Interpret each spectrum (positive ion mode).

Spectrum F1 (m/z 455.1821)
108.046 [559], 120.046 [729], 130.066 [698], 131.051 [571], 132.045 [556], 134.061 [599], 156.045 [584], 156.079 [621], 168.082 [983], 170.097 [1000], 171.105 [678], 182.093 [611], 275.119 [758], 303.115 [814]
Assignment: [M+H]+, C24H26N2O7, c1cccc2c1N(C(=O)OC)C13CCC4(C=CC(=O)N4CCC21C(=O)OC)CC3C(=O)OC, Grandilodine B [level 2].
Peaks:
  303.115 C19H15N2O2+
  275.119 C18H15N2O+
  170.097 C12H12N+
  168.082 C12H10N+
  156.045 C10H6NO+
  134.061 C8H8NO+
  132.045 C8H6NO+
  130.066 C9H8N+
  108.046 C6H6NO+

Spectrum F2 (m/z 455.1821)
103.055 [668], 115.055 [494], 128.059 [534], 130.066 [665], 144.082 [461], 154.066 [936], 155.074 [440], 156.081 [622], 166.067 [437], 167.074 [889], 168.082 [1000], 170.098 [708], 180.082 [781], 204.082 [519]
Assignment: Level 2: Grandilodine B | C24H26N2O7 | [M+H]+ | COC(=O)C1CC23C=CC(=O)N2CCC2(C(=O)OC)c4ccccc4N(C(=O)OC)C12CC3.
Peaks:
  204.082 C15H10N+
  180.082 C13H10N+
  170.098 C12H12N+
  168.082 C12H10N+
  156.081 C11H10N+
  154.066 C11H8N+
  144.082 C10H10N+
  130.066 C9H8N+
  115.055 C9H7+
  103.055 C8H7+

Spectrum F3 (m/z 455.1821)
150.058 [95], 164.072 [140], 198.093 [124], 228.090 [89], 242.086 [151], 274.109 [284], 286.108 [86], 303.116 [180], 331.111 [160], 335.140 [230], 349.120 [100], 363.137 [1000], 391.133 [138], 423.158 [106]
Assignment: [M+H]+, C24H26N2O7, C(=O)(OC)N1c2ccccc2C2(C(=O)OC)CCN3C(=O)C=CC34CCC12C(C(=O)OC)C4, Grandilodine B [level 2].
Peaks:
  423.158 C23H23N2O6+ (loss of CH4O)
  363.137 C21H19N2O4+ (loss of C3H8O3)
  349.120 C20H17N2O4+
  335.140 C20H19N2O3+
  303.116 C12H19N2O7+
  286.108 C16H16NO4+
  198.093 C13H12NO+
  164.072 C9H10NO2+

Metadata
Study design: A spectral library of 172 monoterpene indole alkaloid reference compounds was recorded by LC-MS/MS from eight natural product laboratories. Each run is a single pure standard; the library was validated by dereplicating a Catharanthus roseus leaf extract.
Extract: methanol
Run type: standard
Material: standard: Grandilodine%20B
Method: Agilent 6530 ESI-Q-TOF positive mode, C18, MS/MS 30/50/70 eV
Project: MetaboLights MTBLS142 - GNPS Collected tandem mass spectrometry data on monoterpene indole alkaloids from natural product chemistry research
MassIVE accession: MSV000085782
